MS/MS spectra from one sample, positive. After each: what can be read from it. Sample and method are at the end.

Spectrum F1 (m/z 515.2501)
277.1549 (164, C15H21N2O3+), 249.1601 (533, C14H21N2O2+), 239.1030 (112, C11H15N2O4+), 193.0974 (63, C10H13N2O2+), 182.0813 (89, C9H12NO3+), 136.0759 (999, C8H10NO+), 86.0966 (322, C5H12N+), 70.0655 (76, C4H8N+)
Assignment: Likely formula C26H34N4O7 ([M+H]+, ion C26H35N4O7+). RT = 5.1 min.
Candidates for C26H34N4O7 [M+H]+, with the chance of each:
CC(C)CC(NC(=O)C(N)Cc1ccc(O)cc1)C(=O)NCC(=O)NC(Cc1ccc(O)cc1)C(=O)O (in silico) (20%)
something else (80%)

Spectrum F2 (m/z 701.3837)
327.2030 (160), 244.0931 (526, C9H14N3O5+), 228.1345 (180, C10H18N3O3+), 226.0826 (381, C9H12N3O4+), 216.0982 (177, C8H14N3O4+), 213.1600 (373, C11H21N2O2+), 185.1650 (745, C10H21N2O+), 87.0554 (443, C3H7N2O+), 86.0966 (999, C5H12N+), 72.0811 (805, C4H10N+)
Assignment: Likely formula C30H52N8O11 ([M+H]+, ion C30H53N8O11+). Likely class: Carboxylic acids and derivatives. RT = 4.8 min

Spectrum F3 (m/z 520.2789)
407.1926 (154, C19H27N4O6+), 293.1135 (142, C14H17N2O5+), 292.1297 (192, C14H18N3O4+), 226.1187 (288, C10H16N3O3+), 211.1443 (114, C11H19N2O2+), 183.1493 (174, C10H19N2O+), 115.0866 (156, C5H11N2O+), 101.0711 (249, C4H9N2O+), 86.0966 (157, C5H12N+), 70.0655 (999, C4H8N+)
Assignment: Likely formula C25H37N5O7 ([M+H]+, ion C25H38N5O7+). RT = 4.5 min

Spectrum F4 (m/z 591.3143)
407.1930 (452, C19H27N4O6+), 390.1669 (52, C19H24N3O6+), 293.1142 (73), 292.1291 (120, C14H18N3O4+), 226.1189 (551, C10H16N3O3+), 198.1237 (139, C9H16N3O2+), 157.1337 (72, C8H17N2O+), 115.0867 (314, C5H11N2O+), 86.0966 (120, C5H12N+), 70.0655 (999, C4H8N+)
Assignment: Likely formula C28H42N6O8 ([M+H]+, ion C28H43N6O8+). Likely class: Polypeptides. RT = 4.8 min.
Candidates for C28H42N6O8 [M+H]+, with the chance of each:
CCC(C)C(NC(=O)C(C)N)C(=O)N1CCCC1C(=O)NC(CCC(N)=O)C(=O)NC(Cc1ccc(O)cc1)C(=O)O (in silico) (9%)
CC(C)CC(NC(=O)C(C)N)C(=O)N1CCCC1C(=O)NC(CCC(N)=O)C(=O)NC(Cc1ccc(O)cc1)C(=O)O (in silico) (3%)
something else (88%)

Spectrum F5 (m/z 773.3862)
532.2415 (80), 326.1717 (434), 242.1505 (167, C11H20N3O3+), 227.1030 (999), 225.1238 (89), 203.1216 (86, C9H19N2OS+), 199.1078 (420), 131.1181 (196, C6H15N2O+), 86.0966 (525, C5H12N+), 70.0655 (590, C4H8N+)
Assignment: Likely formula C33H56N8O11S ([M+H]+, ion C33H57N8O11S+). Likely class: Carboxylic acids and derivatives. RT = 4.8 min.
Candidates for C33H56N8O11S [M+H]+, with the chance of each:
CSCCC(NC(=O)C(NC(=O)C(CCC(=O)O)NC(=O)C1CCCN1C(=O)C(CCC(N)=O)NC(=O)C(N)CC(C)C)C(C)C)C(=O)NCC(=O)O (in silico) (16%)
something else (84%)

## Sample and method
Source given for the study: 818|Bacteroides thetaiotaomicron
Mass spectrometer: Q Exactive
Study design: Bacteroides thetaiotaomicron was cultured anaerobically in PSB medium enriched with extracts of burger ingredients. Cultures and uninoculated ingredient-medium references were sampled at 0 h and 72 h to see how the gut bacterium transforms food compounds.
Sample: treatment: Cheese extract; medium: PSB; time: 0 h; extract: C18 SPE, methanol-water (1:1); method: C18 reverse phase, positive mode, Q Exactive
Study: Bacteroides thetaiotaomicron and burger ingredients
